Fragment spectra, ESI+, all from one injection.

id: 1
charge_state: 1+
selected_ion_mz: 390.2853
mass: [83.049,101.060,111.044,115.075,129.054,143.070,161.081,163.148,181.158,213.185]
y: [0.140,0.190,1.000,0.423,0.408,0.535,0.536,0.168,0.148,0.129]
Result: C20H40NO6+; most likely C20H36O6 as [M+NH4]+. No structure assigned. Likely class: Fatty Acyls. (p = 1.00). Eluted at 10.8 min.
Peak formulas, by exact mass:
- 213.185 C13H25O2+
- 181.158 C12H21O+
- 163.148 C12H19+
- 161.081 C7H13O4+
- 143.070 C7H11O3+
- 129.054 C6H9O3+
- 115.075 C6H11O2+
- 111.044 C6H7O2+
- 101.060 C5H9O2+
- 83.049 C5H7O+

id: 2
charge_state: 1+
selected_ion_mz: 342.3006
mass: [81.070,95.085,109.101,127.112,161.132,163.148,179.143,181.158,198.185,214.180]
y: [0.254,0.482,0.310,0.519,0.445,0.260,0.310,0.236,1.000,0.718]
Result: The ion is C20H40NO3+. (p = 0.91). Eluted at 10.8 min.
Peak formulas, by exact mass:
- 214.180 C12H24NO2+
- 198.185 C12H24NO+
- 181.158 C12H21O+
- 179.143 C12H19O+
- 163.148 C12H19+
- 161.132 C12H17+
- 127.112 C8H15O+
- 109.101 C8H13+
- 95.085 C7H11+
- 81.070 C6H9+

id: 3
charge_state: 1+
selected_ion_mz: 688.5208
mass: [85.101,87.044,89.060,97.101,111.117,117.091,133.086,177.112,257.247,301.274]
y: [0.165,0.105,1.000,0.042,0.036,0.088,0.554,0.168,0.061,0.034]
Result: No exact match. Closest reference: Polidocanol, CCCCCCCCCCCCOCCOCCOCCOCCOCCOCCOCCOCCOCCO ([M+NH4]+ 600.4681), shifted by +88.0524 (+C4H8O2). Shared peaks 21, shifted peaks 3. Ion C34H74NO12+, neutral C34H70O12. The formula is firmer than the structure. Eluted at 10.8 min.
Peak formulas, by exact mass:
- 301.274 C18H37O3+
- 257.247 C16H33O2+
- 177.112 C8H17O4+
- 133.086 C6H13O3+
- 117.091 C6H13O2+
- 111.117 C8H15+
- 97.101 C7H13+
- 89.060 C4H9O2+
- 87.044 C4H7O2+
- 85.101 C6H13+

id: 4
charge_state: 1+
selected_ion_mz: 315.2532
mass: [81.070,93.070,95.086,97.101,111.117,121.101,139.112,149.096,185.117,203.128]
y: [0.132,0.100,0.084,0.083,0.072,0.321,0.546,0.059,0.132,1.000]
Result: Neutral formula C18H34O4 ([M+H]+); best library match Dibutyl sebacate, SMILES CCCCOC(=O)CCCCCCCCC(=O)OCCCC. Stereochemistry is not determined. Belongs to Lipids and lipid-like molecules > Fatty Acyls. Eluted at 10.8 min.
Peak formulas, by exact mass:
- 203.128 C10H19O4+
- 185.117 C10H17O3+
- 149.096 C10H13O+
- 139.112 C9H15O+
- 121.101 C9H13+
- 111.117 C8H15+
- 97.101 C7H13+
- 95.086 C7H11+
- 93.070 C7H9+
- 81.070 C6H9+

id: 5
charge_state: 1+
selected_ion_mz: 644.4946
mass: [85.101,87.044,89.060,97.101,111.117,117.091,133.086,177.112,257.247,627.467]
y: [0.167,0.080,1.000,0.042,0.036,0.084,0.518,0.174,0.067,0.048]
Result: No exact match. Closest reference: Polidocanol, CCCCCCCCCCCCOCCOCCOCCOCCOCCOCCOCCOCCOCCO ([M+NH4]+ 600.4681), shifted by +44.0262 (+C2H4O). 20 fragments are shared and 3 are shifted. So [M+NH4]+ of C32H66O11. Treat the relationship as a lead only. Eluted at 10.8 min.
Peak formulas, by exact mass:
- 627.467 C32H67O11+
- 257.247 C16H33O2+
- 177.112 C8H17O4+
- 133.086 C6H13O3+
- 117.091 C6H13O2+
- 111.117 C8H15+
- 97.101 C7H13+
- 89.060 C4H9O2+
- 87.044 C4H7O2+
- 85.101 C6H13+

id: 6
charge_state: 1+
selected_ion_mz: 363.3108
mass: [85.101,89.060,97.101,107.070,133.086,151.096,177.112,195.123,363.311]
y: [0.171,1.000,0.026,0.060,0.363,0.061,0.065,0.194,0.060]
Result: The ion is C20H43O5+. Likely class: Organooxygen compounds. (p = 1.00). Eluted at 10.9 min.
Peak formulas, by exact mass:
- 363.311 C20H43O5+ precursor
- 195.123 C8H19O5+
- 151.096 C6H15O4+
- 107.070 C4H11O3+
- 85.101 C6H13+

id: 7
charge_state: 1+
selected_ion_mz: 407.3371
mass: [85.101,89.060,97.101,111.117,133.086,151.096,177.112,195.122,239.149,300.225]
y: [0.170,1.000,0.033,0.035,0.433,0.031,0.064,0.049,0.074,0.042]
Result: Formula C22H46O6, ion [M+H]+. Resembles Laureth-5 (CCCCCCCCCCCCOCCOCCOCCOCCOCCO) but not peak for peak; possibly an isomer. Chain isomers are possible. Compound class: Organic oxygen compounds / Organooxygen compounds. Eluted at 10.9 min.
Peak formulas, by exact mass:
- 239.149 C10H23O6+
- 195.122 C8H19O5+
- 151.096 C6H15O4+
- 111.117 C8H15+
- 97.101 C7H13+
- 85.101 C6H13+

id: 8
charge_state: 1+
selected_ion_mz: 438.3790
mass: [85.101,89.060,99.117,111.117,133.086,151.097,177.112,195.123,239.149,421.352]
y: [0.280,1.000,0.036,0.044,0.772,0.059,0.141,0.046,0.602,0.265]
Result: C23H52NO6+; most likely C23H48O6 as [M+NH4]+. No structure assigned. Likely class: Organooxygen compounds. (p = 0.98). Eluted at 11.0 min.
Candidates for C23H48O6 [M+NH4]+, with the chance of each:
- 2-[2-[2-[2-(2-tridecoxyethoxy)ethoxy]ethoxy]ethoxy]ethanol, CCCCCCCCCCCCCOCCOCCOCCOCCOCCO, p=30%
- none of these, p=70%
Peak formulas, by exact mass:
- 421.352 C23H49O6+
- 239.149 C10H23O6+
- 195.123 C8H19O5+
- 151.097 C6H15O4+
- 111.117 C8H15+
- 85.101 C6H13+

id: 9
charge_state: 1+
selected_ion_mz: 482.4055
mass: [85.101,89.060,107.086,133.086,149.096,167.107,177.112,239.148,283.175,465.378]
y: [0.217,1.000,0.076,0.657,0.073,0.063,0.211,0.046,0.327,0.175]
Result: C25H56NO7+; most likely C25H52O7 as [M+NH4]+. No structure assigned. Likely class: Organooxygen compounds. (p = 0.96). Eluted at 11.0 min.
Candidates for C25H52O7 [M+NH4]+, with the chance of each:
- CCCCCCCCCCCCCOCCOCCOCCOCCOCCOCCO, p=30%
- CC(C)CCCCCCCCCCOCCOCCOCCOCCOCCOCCO, p=9%
- none of these, p=61%
Peak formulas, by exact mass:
- 465.378 C25H53O7+
- 283.175 C12H27O7+
- 239.148 C10H23O6+
- 167.107 C10H15O2+
- 149.096 C10H13O+
- 107.086 C8H11+
- 85.101 C6H13+

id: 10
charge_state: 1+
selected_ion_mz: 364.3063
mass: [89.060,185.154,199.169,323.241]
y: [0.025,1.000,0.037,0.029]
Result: C19H42NO5+; most likely C19H38O5 as [M+NH4]+. No structure assigned. Likely class: Fatty Acyls. (p = 0.94). Eluted at 11.0 min.
Candidates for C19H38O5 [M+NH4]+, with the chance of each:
- 2-[2-(2-butoxyethoxy)ethoxy]ethyl nonanoate, CCCCCCCCC(=O)OCCOCCOCCOCCCC, p=39%
- none of these, p=61%
Peak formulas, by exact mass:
- 185.154 C11H21O2+

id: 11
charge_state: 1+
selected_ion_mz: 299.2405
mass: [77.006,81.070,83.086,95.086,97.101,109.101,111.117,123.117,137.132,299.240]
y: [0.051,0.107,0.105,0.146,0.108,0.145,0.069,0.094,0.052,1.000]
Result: C18H35OS+; most likely C18H34OS as [M+H]+. No structure assigned. (p = 0.90). Eluted at 11.0 min.
Peak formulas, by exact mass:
- 299.240 C18H35OS+ precursor
- 137.132 C10H17+
- 123.117 C9H15+
- 111.117 C8H15+
- 109.101 C8H13+
- 97.101 C7H13+
- 95.086 C7H11+
- 83.086 C6H11+
- 81.070 C6H9+
- 77.006 C2H5OS+

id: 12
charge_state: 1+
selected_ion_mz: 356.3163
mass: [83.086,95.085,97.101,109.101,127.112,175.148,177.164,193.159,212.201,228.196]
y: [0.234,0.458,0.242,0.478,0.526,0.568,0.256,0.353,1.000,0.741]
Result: The ion is C21H42NO3+. (p = 0.94). Eluted at 11.0 min.
Peak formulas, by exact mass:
- 228.196 C13H26NO2+
- 212.201 C13H26NO+
- 193.159 C13H21O+
- 177.164 C13H21+
- 175.148 C13H19+
- 127.112 C8H15O+
- 109.101 C8H13+
- 97.101 C7H13+
- 95.085 C7H11+
- 83.086 C6H11+

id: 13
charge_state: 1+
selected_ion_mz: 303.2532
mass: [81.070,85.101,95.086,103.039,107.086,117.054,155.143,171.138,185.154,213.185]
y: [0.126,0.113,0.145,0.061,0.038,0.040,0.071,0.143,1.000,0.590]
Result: C17H35O4+; most likely C17H34O4 as [M+H]+. No structure assigned. (p = 0.83). Eluted at 11.1 min.
Peak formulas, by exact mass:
- 213.185 C13H25O2+
- 185.154 C11H21O2+
- 171.138 C10H19O2+
- 155.143 C10H19O+
- 117.054 C5H9O3+
- 103.039 C4H7O3+
- 95.086 C7H11+
- 85.101 C6H13+
- 81.070 C6H9+

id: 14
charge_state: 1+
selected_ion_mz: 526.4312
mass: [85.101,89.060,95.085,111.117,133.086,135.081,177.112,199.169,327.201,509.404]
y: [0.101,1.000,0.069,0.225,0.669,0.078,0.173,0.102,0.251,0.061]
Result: C27H60NO8+; most likely C27H56O8 as [M+NH4]+. No structure assigned. Likely class: Organooxygen compounds. (p = 0.93). Eluted at 11.1 min.
Candidates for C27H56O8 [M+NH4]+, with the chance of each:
- CCCCCCCCCCCCCOCCOCCOCCOCCOCCOCCOCCO, p=19%
- CCCCCCCCCCCC(C)OCCOCCOCCOCCOCCOCCOCCO (in silico), p=10%
- none of these, p=71%
Peak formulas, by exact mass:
- 509.404 C27H57O8+
- 327.201 C14H31O8+
- 199.169 C12H23O2+
- 135.081 C9H11O+
- 111.117 C8H15+
- 95.085 C7H11+
- 85.101 C6H13+

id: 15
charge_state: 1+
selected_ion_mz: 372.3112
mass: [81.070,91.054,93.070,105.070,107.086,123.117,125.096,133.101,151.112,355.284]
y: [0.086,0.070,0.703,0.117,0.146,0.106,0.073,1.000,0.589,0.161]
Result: C21H42NO4+; most likely C21H38O4 as [M+NH4]+. No structure assigned. (p = 0.77). Eluted at 11.1 min.
Peak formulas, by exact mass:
- 355.284 C21H39O4+
- 151.112 C10H15O+
- 133.101 C10H13+
- 125.096 C8H13O+
- 123.117 C9H15+
- 107.086 C8H11+
- 105.070 C8H9+
- 93.070 C7H9+
- 91.054 C7H7+
- 81.070 C6H9+

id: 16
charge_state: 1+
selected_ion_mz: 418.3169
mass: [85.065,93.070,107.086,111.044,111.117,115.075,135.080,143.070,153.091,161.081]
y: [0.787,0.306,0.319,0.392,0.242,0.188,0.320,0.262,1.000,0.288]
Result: C22H44NO6+; most likely C22H40O6 as [M+NH4]+. No structure assigned. (p = 0.92). Eluted at 11.1 min.
Peak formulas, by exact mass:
- 161.081 C7H13O4+
- 153.091 C9H13O2+
- 143.070 C7H11O3+
- 135.080 C9H11O+
- 115.075 C6H11O2+
- 111.117 C8H15+
- 111.044 C6H7O2+
- 107.086 C8H11+
- 93.070 C7H9+
- 85.065 C5H9O+

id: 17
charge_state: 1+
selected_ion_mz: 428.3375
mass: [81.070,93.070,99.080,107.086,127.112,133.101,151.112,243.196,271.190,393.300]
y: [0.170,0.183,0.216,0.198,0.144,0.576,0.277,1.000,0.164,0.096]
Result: C24H46NO5+; most likely C24H42O5 as [M+NH4]+. No structure assigned. (p = 0.99). Eluted at 11.1 min.
Peak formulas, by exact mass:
- 393.300 C24H41O4+
- 271.190 C15H27O4+
- 243.196 C14H27O3+
- 151.112 C10H15O+
- 133.101 C10H13+
- 127.112 C8H15O+
- 107.086 C8H11+
- 99.080 C6H11O+
- 93.070 C7H9+
- 81.070 C6H9+

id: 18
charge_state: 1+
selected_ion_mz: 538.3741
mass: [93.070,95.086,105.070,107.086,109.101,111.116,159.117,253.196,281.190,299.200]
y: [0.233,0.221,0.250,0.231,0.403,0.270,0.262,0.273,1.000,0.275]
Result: C30H52NO7+; most likely C30H48O7 as [M+NH4]+. No structure assigned. (p = 0.96). Eluted at 11.1 min.
Peak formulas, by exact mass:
- 281.190 C20H25O+
- 159.117 C12H15+
- 111.116 C8H15+
- 109.101 C8H13+
- 107.086 C8H11+
- 105.070 C8H9+
- 95.086 C7H11+
- 93.070 C7H9+

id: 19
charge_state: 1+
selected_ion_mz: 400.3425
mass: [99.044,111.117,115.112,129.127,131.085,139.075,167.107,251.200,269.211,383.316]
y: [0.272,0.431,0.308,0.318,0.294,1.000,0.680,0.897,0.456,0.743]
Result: The ion is C23H46NO4+. (p = 0.99). Eluted at 11.1 min.
Peak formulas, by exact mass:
- 383.316 C23H43O4+
- 269.211 C16H29O3+
- 167.107 C10H15O2+
- 139.075 C8H11O2+
- 131.085 C10H11+
- 129.127 C8H17O+
- 115.112 C7H15O+
- 111.117 C8H15+
- 99.044 C5H7O2+

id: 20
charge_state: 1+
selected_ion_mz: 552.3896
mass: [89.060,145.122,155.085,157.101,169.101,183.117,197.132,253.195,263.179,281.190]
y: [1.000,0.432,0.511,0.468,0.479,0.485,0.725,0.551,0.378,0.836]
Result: C31H54NO7+; most likely C31H50O7 as [M+NH4]+. No structure assigned. (p = 0.99). Eluted at 11.2 min.
Peak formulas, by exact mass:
- 281.190 C20H25O+
- 263.179 C20H23+
- 253.195 C19H25+
- 197.132 C15H17+
- 183.117 C14H15+
- 169.101 C13H13+
- 157.101 C12H13+
- 155.085 C12H11+
- 145.122 C8H17O2+

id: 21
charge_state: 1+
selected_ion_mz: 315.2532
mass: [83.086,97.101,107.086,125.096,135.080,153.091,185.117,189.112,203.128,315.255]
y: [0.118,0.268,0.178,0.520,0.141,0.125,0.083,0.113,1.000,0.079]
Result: C18H35O4+; most likely C18H34O4 as [M+H]+. No structure assigned. Likely class: Fatty Acyls. (p = 0.97). Eluted at 11.2 min.
Peak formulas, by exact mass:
- 315.255 C18H35O4+ precursor
- 203.128 C10H19O4+
- 189.112 C9H17O4+
- 185.117 C10H17O3+
- 153.091 C9H13O2+
- 135.080 C9H11O+
- 125.096 C8H13O+
- 107.086 C8H11+
- 97.101 C7H13+
- 83.086 C6H11+

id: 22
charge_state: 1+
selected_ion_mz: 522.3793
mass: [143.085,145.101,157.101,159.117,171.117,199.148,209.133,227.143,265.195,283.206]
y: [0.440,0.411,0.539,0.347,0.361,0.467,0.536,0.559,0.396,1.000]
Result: The ion is C30H52NO6+. (p = 1.00). Eluted at 11.2 min.
Peak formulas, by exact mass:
- 283.206 C20H27O+
- 265.195 C20H25+
- 227.143 C16H19O+
- 209.133 C16H17+
- 199.148 C15H19+
- 171.117 C13H15+
- 159.117 C12H15+
- 157.101 C12H13+
- 145.101 C11H13+
- 143.085 C11H11+

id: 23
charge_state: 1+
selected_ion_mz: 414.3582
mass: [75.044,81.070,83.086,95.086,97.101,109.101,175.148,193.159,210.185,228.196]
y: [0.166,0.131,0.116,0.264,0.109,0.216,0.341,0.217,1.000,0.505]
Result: Best ion formula, uncertain: C24H48NO4+. (p = 0.85). Eluted at 11.2 min.
Peak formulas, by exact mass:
- 228.196 C13H26NO2+
- 210.185 C13H24NO+
- 193.159 C13H21O+
- 175.148 C13H19+
- 109.101 C8H13+
- 97.101 C7H13+
- 95.086 C7H11+
- 83.086 C6H11+
- 81.070 C6H9+
- 75.044 C3H7O2+

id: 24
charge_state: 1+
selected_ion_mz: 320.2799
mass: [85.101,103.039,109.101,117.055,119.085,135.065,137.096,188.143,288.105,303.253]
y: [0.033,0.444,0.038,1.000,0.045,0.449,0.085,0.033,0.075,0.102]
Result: C17H38NO4+; most likely C17H34O4 as [M+NH4]+. No structure assigned. (p = 0.95). Eluted at 11.2 min.
Candidates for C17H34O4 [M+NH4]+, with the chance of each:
- methyl 2-(2-dodecoxyethoxy)acetate, CCCCCCCCCCCCOCCOCC(=O)OC, p=42%
- none of these, p=58%
Peak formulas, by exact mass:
- 303.253 C17H35O4+
- 137.096 C9H13O+
- 135.065 C5H11O4+
- 119.085 C9H11+
- 117.055 C5H9O3+
- 103.039 C4H7O3+

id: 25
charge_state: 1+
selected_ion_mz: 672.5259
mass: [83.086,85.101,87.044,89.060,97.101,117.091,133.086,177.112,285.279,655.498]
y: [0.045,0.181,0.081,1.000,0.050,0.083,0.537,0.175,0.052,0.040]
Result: C34H74NO11+; most likely C34H70O11 as [M+NH4]+. No structure assigned. Likely class: Organooxygen compounds. (p = 0.98). Eluted at 11.3 min.
Candidates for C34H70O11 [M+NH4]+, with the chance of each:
- CCCCCCCCCCCCCCOCCOCCOCCOCCOCCOCCOCCOCCOCCOCCO, p=50%
- none of these, p=50%
Peak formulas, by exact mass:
- 285.279 C18H37O2+
- 177.112 C8H17O4+
- 133.086 C6H13O3+
- 117.091 C6H13O2+
- 97.101 C7H13+
- 89.060 C4H9O2+
- 87.044 C4H7O2+
- 85.101 C6H13+
- 83.086 C6H11+

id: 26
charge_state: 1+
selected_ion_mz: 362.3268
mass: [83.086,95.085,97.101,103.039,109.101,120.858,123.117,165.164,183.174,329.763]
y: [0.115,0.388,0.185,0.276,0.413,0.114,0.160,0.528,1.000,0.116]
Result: C20H44NO4+; most likely C20H40O4 as [M+NH4]+. No structure assigned. (p = 0.96). Eluted at 11.3 min.
Peak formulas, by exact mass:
- 183.174 C12H23O+
- 165.164 C12H21+
- 123.117 C9H15+
- 109.101 C8H13+
- 103.039 C4H7O3+
- 97.101 C7H13+
- 95.085 C7H11+
- 83.086 C6H11+

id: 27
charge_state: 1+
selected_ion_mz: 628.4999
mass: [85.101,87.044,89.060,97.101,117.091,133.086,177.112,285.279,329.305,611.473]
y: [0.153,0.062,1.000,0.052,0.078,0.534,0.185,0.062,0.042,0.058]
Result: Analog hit: Polidocanol | CCCCCCCCCCCCOCCOCCOCCOCCOCCOCCOCCOCCOCCO | [M+NH4]+ | delta +28.0313 | +C2H4. (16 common, 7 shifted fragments) Formula C32H66O10, [M+NH4]+. Probably C2H4 more (chain two carbons longer, or two methyls); the site is not known. The link is tentative. Eluted at 11.3 min.
Peak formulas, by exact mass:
- 611.473 C32H67O10+
- 329.305 C20H41O3+
- 285.279 C18H37O2+
- 177.112 C8H17O4+
- 133.086 C6H13O3+
- 117.091 C6H13O2+
- 97.101 C7H13+
- 89.060 C4H9O2+
- 87.044 C4H7O2+
- 85.101 C6H13+

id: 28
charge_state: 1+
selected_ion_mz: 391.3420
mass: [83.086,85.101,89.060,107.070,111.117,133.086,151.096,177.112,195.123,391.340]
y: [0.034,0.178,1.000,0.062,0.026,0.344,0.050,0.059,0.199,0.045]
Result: The ion is C22H47O5+. Likely class: Organooxygen compounds. (p = 1.00). Eluted at 11.4 min.
Peak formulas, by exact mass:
- 391.340 C22H47O5+ precursor
- 195.123 C8H19O5+
- 151.096 C6H15O4+
- 107.070 C4H11O3+
- 85.101 C6H13+

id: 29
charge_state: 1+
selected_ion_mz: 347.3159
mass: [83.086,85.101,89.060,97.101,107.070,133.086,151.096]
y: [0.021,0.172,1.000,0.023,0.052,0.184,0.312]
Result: The ion is C20H43O4+. Likely class: Organooxygen compounds. (p = 1.00). Eluted at 11.4 min.
Peak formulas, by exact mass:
- 151.096 C6H15O4+
- 107.070 C4H11O3+
- 85.101 C6H13+

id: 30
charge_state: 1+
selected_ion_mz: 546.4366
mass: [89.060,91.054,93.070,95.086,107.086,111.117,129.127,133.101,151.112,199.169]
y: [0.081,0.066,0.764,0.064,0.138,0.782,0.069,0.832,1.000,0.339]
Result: Best ion formula, uncertain: C30H60NO7+. (p = 0.64). Eluted at 11.4 min.
Peak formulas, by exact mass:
- 199.169 C12H23O2+
- 151.112 C10H15O+
- 133.101 C10H13+
- 129.127 C8H17O+
- 111.117 C8H15+
- 107.086 C8H11+
- 95.086 C7H11+
- 93.070 C7H9+
- 91.054 C7H7+

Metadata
Source given for the study: environmental samples
Instrument: Q Exactive
Preparation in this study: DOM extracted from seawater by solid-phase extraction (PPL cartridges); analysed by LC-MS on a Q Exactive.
Run details: extract: solid-phase extraction (PPL); material: coral reef seawater dissolved organic matter; setting: coral reef; method: Q Exactive LC-MS
Dataset: DOM - Curacao Coral Reef
Repository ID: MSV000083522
